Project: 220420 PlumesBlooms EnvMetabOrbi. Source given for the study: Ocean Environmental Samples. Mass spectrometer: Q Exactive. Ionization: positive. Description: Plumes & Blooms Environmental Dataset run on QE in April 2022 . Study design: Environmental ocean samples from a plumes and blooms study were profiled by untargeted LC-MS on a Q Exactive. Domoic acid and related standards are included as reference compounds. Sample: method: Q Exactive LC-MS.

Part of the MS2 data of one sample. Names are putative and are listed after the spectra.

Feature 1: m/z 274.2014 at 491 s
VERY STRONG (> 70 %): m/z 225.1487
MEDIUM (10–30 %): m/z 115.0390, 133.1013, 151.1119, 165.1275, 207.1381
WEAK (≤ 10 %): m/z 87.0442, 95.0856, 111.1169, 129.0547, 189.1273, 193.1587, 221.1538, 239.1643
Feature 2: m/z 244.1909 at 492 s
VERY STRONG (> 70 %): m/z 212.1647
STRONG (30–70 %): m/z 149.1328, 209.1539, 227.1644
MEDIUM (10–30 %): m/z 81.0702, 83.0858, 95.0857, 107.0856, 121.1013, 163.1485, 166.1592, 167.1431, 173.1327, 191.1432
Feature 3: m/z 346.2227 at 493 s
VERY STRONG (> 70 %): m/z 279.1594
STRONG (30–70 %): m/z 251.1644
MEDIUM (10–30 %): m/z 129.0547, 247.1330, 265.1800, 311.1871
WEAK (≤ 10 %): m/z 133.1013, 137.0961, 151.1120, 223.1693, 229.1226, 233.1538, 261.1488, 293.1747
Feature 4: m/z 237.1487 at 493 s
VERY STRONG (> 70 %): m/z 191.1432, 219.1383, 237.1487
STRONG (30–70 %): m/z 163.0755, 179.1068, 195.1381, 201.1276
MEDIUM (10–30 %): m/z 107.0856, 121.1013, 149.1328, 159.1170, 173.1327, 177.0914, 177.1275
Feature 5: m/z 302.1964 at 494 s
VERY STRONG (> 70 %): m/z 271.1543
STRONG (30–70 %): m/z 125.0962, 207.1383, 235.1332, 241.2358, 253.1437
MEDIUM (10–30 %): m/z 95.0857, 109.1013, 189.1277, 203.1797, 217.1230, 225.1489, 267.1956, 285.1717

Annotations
1 (274.2014): C14H28NO4+; most likely C14H24O4 as [M+NH4]+. No structure assigned.
Annotated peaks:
- 87.0442 C4H7O2+
- 95.0856 C7H11+
- 111.1169 C8H15+
- 115.0390 C5H7O3+
- 129.0547 C6H9O3+
- 133.1013 C10H13+
- 165.1275 C11H17O+
- 189.1273 C13H17O+ (CH11NO3 lost)
- 193.1587 C13H21O+ (CH7NO3 lost)
- 207.1381 C13H19O2+ (CH9NO2 lost)
- 221.1538 C14H21O2+ (2 H2O + NH3 lost)
- 225.1487 C13H21O3+ (CH7NO lost)
- 239.1643 C14H23O3+ (H2O + NH3 lost)
2 (244.1909): Composition C13H26NO3+; not identified further.
Annotated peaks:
- 81.0702 C6H9+
- 83.0858 C6H11+
- 95.0857 C7H11+
- 107.0856 C8H11+
- 121.1013 C9H13+
- 149.1328 C11H17+ (C2H9NO3 lost)
- 163.1485 C12H19+ (CH7NO3 lost)
- 166.1592 C11H20N+ (C2H6O3 lost)
- 167.1431 C11H19O+ (C2H7NO2 lost)
- 173.1327 C13H17+ (H9NO3 lost)
- 191.1432 C13H19O+ (2 H2O + NH3 lost)
- 209.1539 C13H21O2+ (H2O + NH3 lost)
- 212.1647 C12H22NO2+ (CH4O lost)
- 227.1644 C13H23O3+ (NH3 lost)
3 (346.2227): C17H32NO6+; most likely C17H28O6 as [M+NH4]+. No structure assigned. Confidence 0.97.
Annotated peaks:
- 129.0547 C6H9O3+
- 133.1013 C10H13+
- 137.0961 C9H13O+
- 151.1120 C10H15O+
- 223.1693 C14H23O2+
- 229.1226 C15H17O2+
- 233.1538 C15H21O2+
- 247.1330 C15H19O3+ (C2H13NO3 lost)
- 251.1644 C15H23O3+ (C2H9NO3 lost)
- 261.1488 C16H21O3+ (CH11NO3 lost)
- 265.1800 C16H25O3+ (CH7NO3 lost)
- 279.1594 C16H23O4+ (CH9NO2 lost)
- 293.1747 C17H25O4+ (2 H2O + NH3 lost)
4 (237.1487): Composition C14H21O3+; not identified further. Confidence 1.00.
Annotated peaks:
- 107.0856 C8H11+
- 121.1013 C9H13+
- 149.1328 C11H17+ (C3H4O3 lost)
- 159.1170 C12H15+ (C2H6O3 lost)
- 163.0755 C10H11O2+ (C4H10O lost)
- 173.1327 C13H17+ (CH2O2 + H2O lost)
- 177.0914 C11H13O2+ (C3H8O lost)
- 177.1275 C12H17O+ (C2H4O2 lost)
- 179.1068 C11H15O2+ (C3H6O lost)
- 191.1432 C13H19O+ (CH2O2 lost)
- 195.1381 C12H19O2+ (C2H2O lost)
- 201.1276 C14H17O+ (2 H2O lost)
- 219.1383 C14H19O2+ (H2O lost)
- 237.1487 C14H21O3+ precursor
5 (302.1964): C15H28NO5+; most likely C15H24O5 as [M+NH4]+. No structure assigned.
Annotated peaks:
- 95.0857 C7H11+
- 109.1013 C8H13+
- 125.0962 C8H13O+
- 189.1277 C13H17O+
- 207.1383 C13H19O2+ (C2H9NO3 lost)
- 217.1230 C14H17O2+ (CH11NO3 lost)
- 225.1489 C13H21O3+ (C2H7NO2 lost)
- 235.1332 C14H19O3+ (CH9NO2 lost)
- 253.1437 C14H21O4+ (CH7NO lost)
- 271.1543 C14H23O5+ (CH5N lost)
